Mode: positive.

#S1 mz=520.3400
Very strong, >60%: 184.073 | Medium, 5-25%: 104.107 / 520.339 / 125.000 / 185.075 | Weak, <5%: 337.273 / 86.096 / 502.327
LPC 18:2, C26H50NO7P, [M+H]+; lysophosphatidylcholine by its class-specific fragments. The chain is known only by its carbons and double bonds. Retention 6.3 min.
Peaks:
- 520.339 precursor
- 337.273 C21H37O3+ (loss of C5H14NO4P)
- 184.073 C5H15NO4P+
- 125.000 C2H6O4P+
- 104.107 C5H14NO+
- 86.096 C5H12N+

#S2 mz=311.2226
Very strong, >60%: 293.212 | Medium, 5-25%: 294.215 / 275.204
C18H31O4+; most likely C18H30O4 as [M+H]+. No structure assigned. Confidence 0.90. Retention 6.1 min.
Peaks:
- 293.212 C18H29O3+ (loss of H2O)

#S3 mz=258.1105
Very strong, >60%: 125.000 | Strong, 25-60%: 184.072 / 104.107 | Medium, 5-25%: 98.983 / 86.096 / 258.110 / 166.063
Level 2: Glycero-3-phosphocholine | C8H20NO6P | [M+H]+ | C(C[N+](C)(C)C)OP(=O)([O-])OCC(O)CO. Compound class: Lipids and lipid-like molecules / Glycerophospholipids. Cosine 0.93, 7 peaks. Retention 0.3 min.
Peaks:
- 258.110 precursor
- 166.063 C5H13NO3P+ from *P(=O)([O-])OCC[N+](C)(C)C
- 125.000 C2H6O4P+ (loss of C6H15NO2)
- 104.107 C5H14NO+ choline
- 98.983 H4O4P+ (loss of C8H17NO2)
- 86.096 C5H12N+ (loss of C3H9O6P)

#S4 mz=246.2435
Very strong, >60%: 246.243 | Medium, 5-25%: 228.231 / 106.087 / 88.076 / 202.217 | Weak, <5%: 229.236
Composition C14H32NO2+; not identified further. Likely class: Fatty Acyls. Confidence 1.00. Retention 4.6 min.
Peaks:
- 246.243 precursor
- 228.231 C14H30NO+ (loss of H2O)
- 202.217 C12H28NO+ (loss of C2H4O)

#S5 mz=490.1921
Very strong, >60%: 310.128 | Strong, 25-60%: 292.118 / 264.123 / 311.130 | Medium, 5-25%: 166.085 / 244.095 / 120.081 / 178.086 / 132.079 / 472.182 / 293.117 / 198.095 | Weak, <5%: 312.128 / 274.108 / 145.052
C21H32NO12+; most likely C21H31NO12 as [M+H]+. No structure assigned. Likely class: Carboxylic acids and derivatives. Confidence 0.98. Retention 0.5 min.
Ranked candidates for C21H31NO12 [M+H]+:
- O=C(O)C(Cc1ccccc1)NCC1(O)OCC(O)C(OC2OC(CO)C(O)C(O)C2O)C1O (0.24)
- O=C(O)C(Cc1ccccc1)NCC1(O)OC(CO)C(OC2OC(CO)C(O)C(O)C2O)C1O (in silico) (0.06)
- not listed (0.70)
Peaks:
- 472.182 C21H30NO11+ (loss of H2O)
- 312.128 C11H22NO9+ (loss of C10H10O3)
- 310.128 C15H20NO6+ (loss of C6H12O6)
- 293.117 C19H17O3+ (loss of C2H15NO9)
- 292.118 C15H18NO5+ (loss of C6H14O7)
- 264.123 C14H18NO4+
- 178.086 C10H12NO2+
- 120.081 C8H10N+

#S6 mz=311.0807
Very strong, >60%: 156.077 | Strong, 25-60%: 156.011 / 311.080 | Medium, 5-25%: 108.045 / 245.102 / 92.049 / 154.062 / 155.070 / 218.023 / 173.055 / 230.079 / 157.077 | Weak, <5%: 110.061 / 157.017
Level 2: Sulfadimethoxine | C12H14N4O4S | [M+H]+ | COc1cc(NS(=O)(=O)c2ccc(N)cc2)nc(OC)n1 The isomer Sulfadoxine (COc1ncnc(NS(=O)(=O)c2ccc(N)cc2)c1OC) fits about as well. Class: Benzenoids / Benzene and substituted derivatives. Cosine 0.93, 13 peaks. Retention 3.9 min.
Peaks:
- 311.080 precursor
- 218.023 C6H8N3O4S+ (loss of C6H7N)
- 173.055 C6H9N2O4+ (loss of C6H6N2S)
- 156.077 C6H10N3O2+ (loss of C6H5NO2S)
- 156.011 C6H6NO2S+ (loss of C6H9N3O2)
- 155.070 C8H11O3+ (loss of C4H4N4OS)
- 154.062 C6H8N3O2+ (loss of C6H7NO2S)
- 108.045 C6H6NO+
- 92.049 C6H6N+

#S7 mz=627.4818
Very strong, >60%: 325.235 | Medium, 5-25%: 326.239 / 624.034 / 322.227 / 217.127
Composition C34H68NaO8+; not identified further. Confidence 0.93. Retention 7.1 min.
Peaks:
- 325.235 C17H34NaO4+

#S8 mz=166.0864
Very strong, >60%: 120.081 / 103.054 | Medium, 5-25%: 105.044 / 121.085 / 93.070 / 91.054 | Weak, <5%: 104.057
Phenylalanine, C9H11NO2, [M+H]+, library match (level 2). SMILES NC(Cc1ccccc1)C(=O)O. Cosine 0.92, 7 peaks. Co-elutes with S5, which gives this ion as a fragment: possibly formed in the source. Retention 0.6 min.
Peaks:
- 120.081 C8H10N+ phenylalanine immonium
- 103.054 C8H7+ (loss of CH5NO2)
- 93.070 C7H9+ from *Cc1ccccc1
- 91.054 C7H7+ benzyl/tropylium

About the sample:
Organism or sample type: Homo sapiens
MS platform: maXis
Study design: Human breast milk from mothers of late preterm infants was profiled by untargeted metabolomics.
Preparation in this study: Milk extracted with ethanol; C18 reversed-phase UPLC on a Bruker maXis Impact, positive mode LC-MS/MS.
Clinical group: healthy
Extract: ethanol
Material: breast milk
Method: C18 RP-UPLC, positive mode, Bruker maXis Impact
